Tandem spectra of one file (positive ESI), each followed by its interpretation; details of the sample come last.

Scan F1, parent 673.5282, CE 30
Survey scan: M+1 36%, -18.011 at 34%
59.061: 14 C2H7N2+ | 88.888: 6 | 92.104: 10 | 142.087: 6 C7H12NO2+ | 184.073: 100 C5H15NO4P+ | 205.879: 6 | 296.823: 6 | 302.150: 6 | 586.110: 7 | 631.491: 7
Call: [M+H]+ of SM 32:2;O2, C37H73N2O6P (rule-based lipid annotation). Retention 2.4 min.

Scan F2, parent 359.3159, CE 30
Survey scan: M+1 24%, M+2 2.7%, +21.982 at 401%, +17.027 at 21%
57.071: 100 C4H9+ | 69.071: 20 C5H9+ | 71.086: 95 C5H11+ | 81.071: 44 C6H9+ | 83.086: 34 C6H11+ | 85.102: 71 C6H13+ | 95.086: 74 C7H11+ | 97.102: 37 C7H13+ | 109.102: 42 C8H13+ | 341.305: 45
Call: [M+H]+ of MG 18:0, C21H42O4; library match, given at the level the spectrum supports. Retention 2.3 min.

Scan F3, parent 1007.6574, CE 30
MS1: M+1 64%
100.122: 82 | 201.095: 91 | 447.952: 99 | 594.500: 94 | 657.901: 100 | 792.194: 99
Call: Unknown. Retention 2.3 min.

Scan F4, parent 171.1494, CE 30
72.045: 45 C3H6NO+ (loss of C6H13N) | 83.086: 20 C6H11+ (loss of C3H8N2O) | 89.072: 81 C3H9N2O+ (loss of C6H10) | 92.104: 14 | 93.070: 12 C7H9+ (loss of C2H10N2O) | 101.060: 12 | 111.045: 24 | 111.081: 32 C7H11O+ (loss of C2H8N2) | 125.096: 12 C8H13O+ (loss of CH6N2) | 171.150: 100 C9H19N2O+ (precursor)
Call: C9H19N2O+; most likely C9H18N2O as [M+H]+. No structure assigned. Retention 2.4 min.
Structure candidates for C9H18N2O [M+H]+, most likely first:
3-Cyclohexyl-1,1-dimethylurea, CN(C)C(=O)NC1CCCCC1 (11%)
other (89%)

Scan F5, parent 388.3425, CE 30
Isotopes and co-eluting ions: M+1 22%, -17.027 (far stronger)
59.061: 18 | 88.113: 29 | 97.110: 14 | 111.044: 41 C6H7O2+ | 129.055: 100 C6H9O3+ | 147.065: 41 C6H11O4+ | 246.817: 13
Call: The ion is C22H46NO4+. Retention 2.3 min.

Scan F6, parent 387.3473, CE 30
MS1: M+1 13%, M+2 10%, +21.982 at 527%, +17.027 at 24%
57.071: 100 C4H9+ | 59.061: 87 | 71.086: 88 C5H11+ | 81.071: 38 C6H9+ | 85.102: 96 C6H13+ | 92.106: 36 | 95.086: 90 C7H11+ | 97.102: 36 C7H13+ | 109.102: 63 C8H13+ | 369.336: 77
Call: Lipid MG 20:0 (C23H46O4, [M+H]+); chains and positions are not fixed. Retention 2.4 min.

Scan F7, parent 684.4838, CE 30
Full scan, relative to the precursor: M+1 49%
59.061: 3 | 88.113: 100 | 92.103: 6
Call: No confident match or formula. Retention 2.4 min.

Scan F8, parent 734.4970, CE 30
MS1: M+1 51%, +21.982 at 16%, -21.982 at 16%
57.071: 18 C4H9+ | 69.071: 24 C5H9+ | 71.087: 21 C5H11+ | 81.071: 20 C6H9+ | 83.086: 19 C6H11+ | 92.102: 29 | 95.086: 29 C7H11+ | 97.102: 14 C7H13+ | 109.102: 16 C8H13+ | 549.488: 100
Call: Lipid: PS 32:1 (C38H72NO10P, [M+H]+). Retention 2.4 min.

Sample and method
Source: Homo sapiens
Instrument: Thermo Q Exactive Orbitrap
Extract: methanol
Material: melanoma cells
Method: positive ion mode, C18 reversed phase
Strain: A375
This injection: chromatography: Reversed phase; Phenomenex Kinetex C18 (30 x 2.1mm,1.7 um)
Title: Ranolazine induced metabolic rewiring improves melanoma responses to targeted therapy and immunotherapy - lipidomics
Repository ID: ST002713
